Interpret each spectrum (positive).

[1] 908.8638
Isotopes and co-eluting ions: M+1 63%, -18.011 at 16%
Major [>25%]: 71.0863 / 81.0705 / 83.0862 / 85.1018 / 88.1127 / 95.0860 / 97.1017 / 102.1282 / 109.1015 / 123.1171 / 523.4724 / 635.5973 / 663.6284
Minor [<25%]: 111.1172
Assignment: Ion formula C57H114NO6+; adduct and structure open. Likely class: Glycerolipids. Confidence 1.00. It comes off at 29.6 min. Collision energy 30.
Peak formulas, by exact mass: m/z 663.6284 C43H83O4+; m/z 635.5973 C41H79O4+; m/z 523.4724 C33H63O4+; m/z 123.1171 C9H15+; m/z 111.1172 C8H15+; m/z 109.1015 C8H13+; m/z 97.1017 C7H13+; m/z 95.0860 C7H11+; m/z 85.1018 C6H13+; m/z 83.0862 C6H11+; m/z 81.0705 C6H9+; m/z 71.0863 C5H11+

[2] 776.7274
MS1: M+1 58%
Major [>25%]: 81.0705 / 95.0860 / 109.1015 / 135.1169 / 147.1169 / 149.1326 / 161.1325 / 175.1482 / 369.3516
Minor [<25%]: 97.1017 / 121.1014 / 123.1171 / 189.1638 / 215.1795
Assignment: Ion formula C53H94NO2+; adduct and structure open. Likely class: Steroids and steroid derivatives. Confidence 0.93. It comes off at 29.6 min. Collision energy 30.
Peak formulas, by exact mass: m/z 369.3516 C27H45+; m/z 215.1795 C16H23+; m/z 189.1638 C14H21+; m/z 175.1482 C13H19+; m/z 161.1325 C12H17+; m/z 149.1326 C11H17+; m/z 147.1169 C11H15+; m/z 135.1169 C10H15+; m/z 123.1171 C9H15+; m/z 121.1014 C9H13+; m/z 109.1015 C8H13+; m/z 97.1017 C7H13+; m/z 95.0860 C7H11+; m/z 81.0705 C6H9+

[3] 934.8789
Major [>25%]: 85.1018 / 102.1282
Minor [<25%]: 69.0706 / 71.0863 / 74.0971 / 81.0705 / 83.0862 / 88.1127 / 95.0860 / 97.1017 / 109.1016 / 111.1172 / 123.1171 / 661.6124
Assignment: Ion formula C59H116NO6+; adduct and structure open. Likely class: Glycerolipids. Confidence 0.92. It comes off at 29.6 min. Collision energy 30.
Peak formulas, by exact mass: m/z 661.6124 C43H81O4+; m/z 123.1171 C9H15+; m/z 111.1172 C8H15+; m/z 109.1016 C8H13+; m/z 97.1017 C7H13+; m/z 95.0860 C7H11+; m/z 85.1018 C6H13+; m/z 83.0862 C6H11+; m/z 81.0705 C6H9+; m/z 71.0863 C5H11+; m/z 69.0706 C5H9+

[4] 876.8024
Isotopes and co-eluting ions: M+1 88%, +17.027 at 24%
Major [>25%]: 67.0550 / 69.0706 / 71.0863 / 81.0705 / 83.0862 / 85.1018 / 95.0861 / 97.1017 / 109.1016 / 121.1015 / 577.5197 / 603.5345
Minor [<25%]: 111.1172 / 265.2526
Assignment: Ion formula C55H106NO6+; adduct and structure open. Likely class: Glycerolipids. Confidence 1.00. It comes off at 29.6 min. Collision energy 30.
Peak formulas, by exact mass: m/z 603.5345 C39H71O4+; m/z 577.5197 C37H69O4+; m/z 265.2526 C18H33O+; m/z 121.1015 C9H13+; m/z 111.1172 C8H15+; m/z 109.1016 C8H13+; m/z 97.1017 C7H13+; m/z 95.0861 C7H11+; m/z 85.1018 C6H13+; m/z 83.0862 C6H11+; m/z 81.0705 C6H9+; m/z 71.0863 C5H11+; m/z 69.0706 C5H9+; m/z 67.0550 C5H7+

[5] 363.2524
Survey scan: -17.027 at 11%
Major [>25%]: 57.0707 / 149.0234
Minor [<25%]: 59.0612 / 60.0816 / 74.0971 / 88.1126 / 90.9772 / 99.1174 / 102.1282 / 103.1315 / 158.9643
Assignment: Unassigned. It comes off at 29.7 min. Collision energy 30.

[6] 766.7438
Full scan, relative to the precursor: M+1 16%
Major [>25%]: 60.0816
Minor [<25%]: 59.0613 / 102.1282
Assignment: Unknown. It comes off at 29.7 min. Collision energy 30.

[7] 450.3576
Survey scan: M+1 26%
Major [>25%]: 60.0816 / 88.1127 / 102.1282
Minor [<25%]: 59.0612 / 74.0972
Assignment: Formula only (level 4): ion C27H48NO4+; adduct uncertain. It comes off at 29.7 min. Collision energy 30.
Peak formulas, by exact mass: m/z 102.1282 C6H16N+; m/z 88.1127 C5H14N+; m/z 74.0972 C4H12N+; m/z 60.0816 C3H10N+

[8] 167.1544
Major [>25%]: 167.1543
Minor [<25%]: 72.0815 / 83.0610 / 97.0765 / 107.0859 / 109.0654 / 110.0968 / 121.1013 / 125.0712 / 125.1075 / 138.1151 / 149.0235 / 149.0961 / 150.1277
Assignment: Ion formula C10H19N2+; adduct and structure open. Confidence 0.94. It comes off at 29.7 min. Collision energy 30.
Peak formulas, by exact mass: m/z 167.1543 C10H19N2+ precursor; m/z 150.1277 C10H16N+; m/z 125.1075 C7H13N2+; m/z 121.1013 C9H13+; m/z 110.0968 C7H12N+; m/z 107.0859 C8H11+; m/z 97.0765 C5H9N2+; m/z 83.0610 C4H7N2+; m/z 72.0815 C4H10N+

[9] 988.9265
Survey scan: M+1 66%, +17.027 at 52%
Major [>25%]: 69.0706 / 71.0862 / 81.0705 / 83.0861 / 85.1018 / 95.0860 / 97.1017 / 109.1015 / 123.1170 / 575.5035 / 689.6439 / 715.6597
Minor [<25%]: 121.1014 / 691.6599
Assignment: Ion formula C63H122NO6+; adduct and structure open. Likely class: Glycerolipids. Confidence 1.00. It comes off at 29.8 min. Collision energy 30.
Peak formulas, by exact mass: m/z 715.6597 C47H87O4+; m/z 691.6599 C45H87O4+; m/z 689.6439 C45H85O4+; m/z 575.5035 C37H67O4+; m/z 123.1170 C9H15+; m/z 121.1014 C9H13+; m/z 109.1015 C8H13+; m/z 97.1017 C7H13+; m/z 95.0860 C7H11+; m/z 85.1018 C6H13+; m/z 83.0861 C6H11+; m/z 81.0705 C6H9+; m/z 71.0862 C5H11+; m/z 69.0706 C5H9+

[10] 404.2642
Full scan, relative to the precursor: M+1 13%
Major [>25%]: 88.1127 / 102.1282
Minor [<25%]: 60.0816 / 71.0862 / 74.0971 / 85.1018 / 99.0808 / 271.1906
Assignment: Formula only (level 4): ion C20H38NO7+; adduct uncertain. It comes off at 29.8 min. Collision energy 30.
Peak formulas, by exact mass: m/z 85.1018 C6H13+

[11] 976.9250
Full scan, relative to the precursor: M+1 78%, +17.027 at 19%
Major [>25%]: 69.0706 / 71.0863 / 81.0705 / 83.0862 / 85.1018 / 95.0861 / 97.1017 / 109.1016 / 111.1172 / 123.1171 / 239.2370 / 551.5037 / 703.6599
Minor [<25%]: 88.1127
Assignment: Precursor ion composition C62H122NO6+; no structure assigned. It comes off at 29.8 min. Collision energy 30.
Peak formulas, by exact mass: m/z 703.6599 C46H87O4+; m/z 551.5037 C35H67O4+; m/z 239.2370 C16H31O+; m/z 123.1171 C9H15+; m/z 111.1172 C8H15+; m/z 109.1016 C8H13+; m/z 97.1017 C7H13+; m/z 95.0861 C7H11+; m/z 88.1127 C5H14N+; m/z 85.1018 C6H13+; m/z 83.0862 C6H11+; m/z 81.0705 C6H9+; m/z 71.0863 C5H11+; m/z 69.0706 C5H9+

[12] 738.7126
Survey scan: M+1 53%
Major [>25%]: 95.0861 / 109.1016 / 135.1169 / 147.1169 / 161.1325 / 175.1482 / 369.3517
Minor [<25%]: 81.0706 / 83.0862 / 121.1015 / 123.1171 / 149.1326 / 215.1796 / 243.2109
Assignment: Lipid: CE 23:1 (C50H88O2, [M+NH4]+). Double-bond position and branching are not determined. It comes off at 29.9 min. Collision energy 30.
Peak formulas, by exact mass: m/z 369.3517 C27H45+; m/z 243.2109 C18H27+; m/z 215.1796 C16H23+; m/z 175.1482 C13H19+; m/z 161.1325 C12H17+; m/z 149.1326 C11H17+; m/z 147.1169 C11H15+; m/z 135.1169 C10H15+; m/z 123.1171 C9H15+; m/z 121.1015 C9H13+; m/z 109.1016 C8H13+; m/z 95.0861 C7H11+; m/z 83.0862 C6H11+; m/z 81.0706 C6H9+

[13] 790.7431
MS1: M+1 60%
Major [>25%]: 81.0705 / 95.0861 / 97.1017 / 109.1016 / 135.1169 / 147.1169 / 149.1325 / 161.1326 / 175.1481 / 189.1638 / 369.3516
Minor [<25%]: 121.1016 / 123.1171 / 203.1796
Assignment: Level 4: C54H96NO2+. It comes off at 29.9 min. Collision energy 30.
Peak formulas, by exact mass: m/z 369.3516 C27H45+; m/z 203.1796 C15H23+; m/z 189.1638 C14H21+; m/z 175.1481 C13H19+; m/z 161.1326 C12H17+; m/z 149.1325 C11H17+; m/z 147.1169 C11H15+; m/z 135.1169 C10H15+; m/z 123.1171 C9H15+; m/z 121.1016 C9H13+; m/z 109.1016 C8H13+; m/z 97.1017 C7H13+; m/z 95.0861 C7H11+; m/z 81.0705 C6H9+

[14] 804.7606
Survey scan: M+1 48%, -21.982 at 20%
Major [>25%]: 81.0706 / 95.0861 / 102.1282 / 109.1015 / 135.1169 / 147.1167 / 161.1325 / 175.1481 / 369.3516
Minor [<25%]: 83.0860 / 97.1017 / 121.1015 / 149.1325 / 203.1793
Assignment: Level 4: C55H98NO2+. It comes off at 29.9 min. Collision energy 30.
Peak formulas, by exact mass: m/z 369.3516 C27H45+; m/z 203.1793 C15H23+; m/z 175.1481 C13H19+; m/z 161.1325 C12H17+; m/z 149.1325 C11H17+; m/z 147.1167 C11H15+; m/z 135.1169 C10H15+; m/z 121.1015 C9H13+; m/z 109.1015 C8H13+; m/z 102.1282 C6H16N+; m/z 97.1017 C7H13+; m/z 95.0861 C7H11+; m/z 83.0860 C6H11+; m/z 81.0706 C6H9+

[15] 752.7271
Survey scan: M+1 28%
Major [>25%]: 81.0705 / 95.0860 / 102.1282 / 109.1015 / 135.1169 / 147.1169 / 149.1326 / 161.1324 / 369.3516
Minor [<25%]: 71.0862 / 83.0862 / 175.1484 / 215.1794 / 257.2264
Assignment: Ion formula C51H94NO2+; adduct and structure open. Likely class: Steroids and steroid derivatives. Confidence 1.00. It comes off at 30.0 min. Collision energy 30.
Peak formulas, by exact mass: m/z 369.3516 C27H45+; m/z 257.2264 C19H29+; m/z 215.1794 C16H23+; m/z 175.1484 C13H19+; m/z 161.1324 C12H17+; m/z 149.1326 C11H17+; m/z 147.1169 C11H15+; m/z 135.1169 C10H15+; m/z 109.1015 C8H13+; m/z 95.0860 C7H11+; m/z 83.0862 C6H11+; m/z 81.0705 C6H9+; m/z 71.0862 C5H11+

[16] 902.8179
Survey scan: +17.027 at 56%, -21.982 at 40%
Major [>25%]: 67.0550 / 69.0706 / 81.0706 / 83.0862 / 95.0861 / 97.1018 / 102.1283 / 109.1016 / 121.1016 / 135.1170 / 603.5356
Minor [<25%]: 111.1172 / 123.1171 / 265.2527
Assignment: Ion formula C57H108NO6+; adduct and structure open. Likely class: Glycerolipids. Confidence 1.00. It comes off at 30.0 min. Collision energy 30.
Peak formulas, by exact mass: m/z 603.5356 C39H71O4+; m/z 265.2527 C18H33O+; m/z 135.1170 C10H15+; m/z 123.1171 C9H15+; m/z 121.1016 C9H13+; m/z 111.1172 C8H15+; m/z 109.1016 C8H13+; m/z 97.1018 C7H13+; m/z 95.0861 C7H11+; m/z 83.0862 C6H11+; m/z 81.0706 C6H9+; m/z 69.0706 C5H9+; m/z 67.0550 C5H7+

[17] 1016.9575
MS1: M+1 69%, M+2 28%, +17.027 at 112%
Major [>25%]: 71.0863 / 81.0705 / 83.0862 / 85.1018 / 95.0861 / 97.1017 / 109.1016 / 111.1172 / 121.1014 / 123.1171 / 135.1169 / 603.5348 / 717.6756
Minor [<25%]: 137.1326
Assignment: Ion formula C65H126NO6+; adduct and structure open. Likely class: Glycerolipids. Confidence 0.99. It comes off at 30.1 min. Collision energy 30.
Peak formulas, by exact mass: m/z 717.6756 C47H89O4+; m/z 603.5348 C39H71O4+; m/z 137.1326 C10H17+; m/z 135.1169 C10H15+; m/z 123.1171 C9H15+; m/z 121.1014 C9H13+; m/z 111.1172 C8H15+; m/z 109.1016 C8H13+; m/z 97.1017 C7H13+; m/z 95.0861 C7H11+; m/z 85.1018 C6H13+; m/z 83.0862 C6H11+; m/z 81.0705 C6H9+; m/z 71.0863 C5H11+

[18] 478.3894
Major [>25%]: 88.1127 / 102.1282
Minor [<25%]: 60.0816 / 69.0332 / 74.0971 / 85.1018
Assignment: Ion formula probably C29H52NO4+. Likely class: Steroids and steroid derivatives. Confidence 0.84. It comes off at 30.1 min. Collision energy 30.
Peak formulas, by exact mass: m/z 85.1018 C6H13+; m/z 69.0332 C4H5O+

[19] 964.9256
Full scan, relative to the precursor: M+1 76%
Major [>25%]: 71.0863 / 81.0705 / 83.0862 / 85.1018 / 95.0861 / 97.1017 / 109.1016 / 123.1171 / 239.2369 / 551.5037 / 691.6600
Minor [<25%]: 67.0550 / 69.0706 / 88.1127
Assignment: Ion formula C61H122NO6+; adduct and structure open. Likely class: Glycerolipids. Confidence 0.98. It comes off at 30.2 min. Collision energy 30.
Peak formulas, by exact mass: m/z 691.6600 C45H87O4+; m/z 551.5037 C35H67O4+; m/z 239.2369 C16H31O+; m/z 123.1171 C9H15+; m/z 109.1016 C8H13+; m/z 97.1017 C7H13+; m/z 95.0861 C7H11+; m/z 85.1018 C6H13+; m/z 83.0862 C6H11+; m/z 81.0705 C6H9+; m/z 71.0863 C5H11+; m/z 69.0706 C5H9+; m/z 67.0550 C5H7+

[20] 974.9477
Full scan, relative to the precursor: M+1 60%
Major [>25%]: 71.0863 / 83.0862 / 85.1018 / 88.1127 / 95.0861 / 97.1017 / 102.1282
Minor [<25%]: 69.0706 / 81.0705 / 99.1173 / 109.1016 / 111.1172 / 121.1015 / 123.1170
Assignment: Ion formula C63H124NO5+; adduct and structure open. Likely class: Glycerolipids. Confidence 0.95. It comes off at 30.2 min. Collision energy 30.
Peak formulas, by exact mass: m/z 123.1170 C9H15+; m/z 121.1015 C9H13+; m/z 111.1172 C8H15+; m/z 109.1016 C8H13+; m/z 99.1173 C7H15+; m/z 97.1017 C7H13+; m/z 95.0861 C7H11+; m/z 85.1018 C6H13+; m/z 83.0862 C6H11+; m/z 81.0705 C6H9+; m/z 71.0863 C5H11+; m/z 69.0706 C5H9+

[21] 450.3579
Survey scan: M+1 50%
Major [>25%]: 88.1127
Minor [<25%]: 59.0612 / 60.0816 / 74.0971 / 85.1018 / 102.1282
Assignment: Precursor ion composition C27H48NO4+; no structure assigned. It comes off at 30.2 min. Collision energy 30.
Peak formulas, by exact mass: m/z 102.1282 C6H16N+; m/z 88.1127 C5H14N+; m/z 74.0971 C4H12N+; m/z 60.0816 C3H10N+

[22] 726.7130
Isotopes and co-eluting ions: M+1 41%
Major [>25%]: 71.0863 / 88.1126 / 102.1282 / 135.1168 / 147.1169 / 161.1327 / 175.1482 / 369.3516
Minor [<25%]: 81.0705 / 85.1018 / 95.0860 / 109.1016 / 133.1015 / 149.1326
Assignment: Ion formula C49H92NO2+; adduct and structure open. Likely class: Steroids and steroid derivatives. Confidence 0.99. It comes off at 30.3 min. Collision energy 30.
Peak formulas, by exact mass: m/z 369.3516 C27H45+; m/z 175.1482 C13H19+; m/z 161.1327 C12H17+; m/z 149.1326 C11H17+; m/z 147.1169 C11H15+; m/z 135.1168 C10H15+; m/z 133.1015 C10H13+; m/z 109.1016 C8H13+; m/z 95.0860 C7H11+; m/z 85.1018 C6H13+; m/z 81.0705 C6H9+; m/z 71.0863 C5H11+

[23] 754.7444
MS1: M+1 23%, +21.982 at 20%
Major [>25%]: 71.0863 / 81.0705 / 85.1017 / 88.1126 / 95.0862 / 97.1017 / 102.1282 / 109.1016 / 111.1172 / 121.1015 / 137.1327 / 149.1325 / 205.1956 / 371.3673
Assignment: Ion formula C51H96NO2+; adduct and structure open. Likely class: Steroids and steroid derivatives. Confidence 0.97. It comes off at 30.3 min. Collision energy 30.
Peak formulas, by exact mass: m/z 371.3673 C27H47+; m/z 205.1956 C15H25+; m/z 149.1325 C11H17+; m/z 137.1327 C10H17+; m/z 121.1015 C9H13+; m/z 111.1172 C8H15+; m/z 109.1016 C8H13+; m/z 97.1017 C7H13+; m/z 95.0862 C7H11+; m/z 85.1017 C6H13+; m/z 81.0705 C6H9+; m/z 71.0863 C5H11+

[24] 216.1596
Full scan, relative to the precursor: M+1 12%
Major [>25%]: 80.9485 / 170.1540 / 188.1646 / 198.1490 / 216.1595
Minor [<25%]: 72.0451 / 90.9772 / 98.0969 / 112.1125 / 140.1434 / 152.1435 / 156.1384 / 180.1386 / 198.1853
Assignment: C11H22NO3+; most likely C11H21NO3 as [M+H]+. No structure assigned. Confidence 0.80. It comes off at 30.4 min. Collision energy 30.
Peak formulas, by exact mass: m/z 216.1595 C11H22NO3+ precursor; m/z 198.1490 C11H20NO2+; m/z 188.1646 C10H22NO2+; m/z 180.1386 C11H18NO+; m/z 170.1540 C10H20NO+; m/z 156.1384 C9H18NO+; m/z 152.1435 C10H18N+; m/z 140.1434 C9H18N+; m/z 112.1125 C7H14N+; m/z 98.0969 C6H12N+; m/z 72.0451 C3H6NO+

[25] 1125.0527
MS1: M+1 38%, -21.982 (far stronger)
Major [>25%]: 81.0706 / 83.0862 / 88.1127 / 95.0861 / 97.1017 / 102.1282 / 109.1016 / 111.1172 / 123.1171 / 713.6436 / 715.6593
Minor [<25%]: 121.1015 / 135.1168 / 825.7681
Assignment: Ion formula C73H138NO6+; adduct and structure open. Likely class: Glycerolipids. Confidence 0.94. It comes off at 30.4 min. Collision energy 30.
Peak formulas, by exact mass: m/z 825.7681 C55H101O4+; m/z 715.6593 C47H87O4+; m/z 713.6436 C47H85O4+; m/z 135.1168 C10H15+; m/z 123.1171 C9H15+; m/z 121.1015 C9H13+; m/z 111.1172 C8H15+; m/z 109.1016 C8H13+; m/z 97.1017 C7H13+; m/z 95.0861 C7H11+; m/z 83.0862 C6H11+; m/z 81.0706 C6H9+

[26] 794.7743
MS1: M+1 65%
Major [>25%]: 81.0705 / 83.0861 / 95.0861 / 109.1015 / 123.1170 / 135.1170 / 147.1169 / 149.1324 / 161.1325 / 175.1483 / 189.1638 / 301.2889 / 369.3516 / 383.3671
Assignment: Ion formula probably C54H100NO2+. Confidence 0.59. It comes off at 30.6 min. Collision energy 30.
Peak formulas, by exact mass: m/z 383.3671 C28H47+; m/z 369.3516 C27H45+; m/z 301.2889 C22H37+; m/z 189.1638 C14H21+; m/z 175.1483 C13H19+; m/z 161.1325 C12H17+; m/z 149.1324 C11H17+; m/z 147.1169 C11H15+; m/z 135.1170 C10H15+; m/z 123.1170 C9H15+; m/z 109.1015 C8H13+; m/z 95.0861 C7H11+; m/z 83.0861 C6H11+; m/z 81.0705 C6H9+

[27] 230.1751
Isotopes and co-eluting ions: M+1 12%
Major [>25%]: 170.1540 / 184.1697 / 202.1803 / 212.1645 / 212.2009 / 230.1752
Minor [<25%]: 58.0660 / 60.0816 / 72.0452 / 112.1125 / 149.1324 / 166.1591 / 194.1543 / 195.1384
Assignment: Ion formula C12H24NO3+; adduct and structure open. Confidence 0.97. It comes off at 30.6 min. Collision energy 30.
Peak formulas, by exact mass: m/z 230.1752 C12H24NO3+ precursor; m/z 212.1645 C12H22NO2+; m/z 202.1803 C11H24NO2+; m/z 195.1384 C12H19O2+; m/z 194.1543 C12H20NO+; m/z 184.1697 C11H22NO+; m/z 170.1540 C10H20NO+; m/z 166.1591 C11H20N+; m/z 149.1324 C11H17+; m/z 112.1125 C7H14N+; m/z 72.0452 C3H6NO+; m/z 60.0816 C3H10N+; m/z 58.0660 C3H8N+

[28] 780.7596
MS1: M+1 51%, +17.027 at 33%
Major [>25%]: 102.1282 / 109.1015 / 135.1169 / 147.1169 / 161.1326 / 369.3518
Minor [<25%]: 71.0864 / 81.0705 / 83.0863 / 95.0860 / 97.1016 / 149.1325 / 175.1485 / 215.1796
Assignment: Ion formula C53H98NO2+; adduct and structure open. Likely class: Steroids and steroid derivatives. Confidence 1.00. It comes off at 30.6 min. Collision energy 30.
Peak formulas, by exact mass: m/z 369.3518 C27H45+; m/z 215.1796 C16H23+; m/z 175.1485 C13H19+; m/z 161.1326 C12H17+; m/z 149.1325 C11H17+; m/z 147.1169 C11H15+; m/z 135.1169 C10H15+; m/z 109.1015 C8H13+; m/z 97.1016 C7H13+; m/z 95.0860 C7H11+; m/z 83.0863 C6H11+; m/z 81.0705 C6H9+; m/z 71.0864 C5H11+

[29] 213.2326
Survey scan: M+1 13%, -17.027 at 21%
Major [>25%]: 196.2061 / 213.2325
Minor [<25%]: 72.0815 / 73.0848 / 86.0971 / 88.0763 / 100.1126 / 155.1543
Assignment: C13H29N2+; most likely C13H28N2 as [M+H]+. No structure assigned. Likely class: Organonitrogen compounds. Confidence 0.96. It comes off at 30.6 min. Collision energy 30.
Peak formulas, by exact mass: m/z 213.2325 C13H29N2+ precursor; m/z 196.2061 C13H26N+; m/z 155.1543 C9H19N2+; m/z 100.1126 C6H14N+; m/z 72.0815 C4H10N+
Possible structures for C13H28N2 [M+H]+ (probability): CCCCCC=CCCCNCCCN (0.30); CC(C)=CCCC(C)CNCCCCN (0.03); other (0.67)

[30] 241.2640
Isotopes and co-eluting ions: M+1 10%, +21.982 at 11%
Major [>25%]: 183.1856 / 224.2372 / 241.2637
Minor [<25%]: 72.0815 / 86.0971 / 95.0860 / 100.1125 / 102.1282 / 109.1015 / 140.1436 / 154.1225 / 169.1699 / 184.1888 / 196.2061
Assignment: Ion formula C15H33N2+; adduct and structure open. Confidence 1.00. It comes off at 30.6 min. Collision energy 30.
Peak formulas, by exact mass: m/z 241.2637 C15H33N2+ precursor; m/z 224.2372 C15H30N+; m/z 196.2061 C13H26N+; m/z 183.1856 C11H23N2+; m/z 169.1699 C10H21N2+; m/z 140.1436 C9H18N+; m/z 109.1015 C8H13+; m/z 102.1282 C6H16N+; m/z 100.1125 C6H14N+; m/z 86.0971 C5H12N+; m/z 72.0815 C4H10N+

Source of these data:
Organism: Homo sapiens
Instrument: Thermo Q Exactive Orbitrap
Preparation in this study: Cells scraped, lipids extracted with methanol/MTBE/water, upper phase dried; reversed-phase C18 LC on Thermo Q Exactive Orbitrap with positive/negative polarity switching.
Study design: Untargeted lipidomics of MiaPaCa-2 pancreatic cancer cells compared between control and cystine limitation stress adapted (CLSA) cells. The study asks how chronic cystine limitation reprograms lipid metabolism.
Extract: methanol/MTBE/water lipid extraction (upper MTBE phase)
Strain: MiaPaCa-2
Material: pancreatic cancer cells
Run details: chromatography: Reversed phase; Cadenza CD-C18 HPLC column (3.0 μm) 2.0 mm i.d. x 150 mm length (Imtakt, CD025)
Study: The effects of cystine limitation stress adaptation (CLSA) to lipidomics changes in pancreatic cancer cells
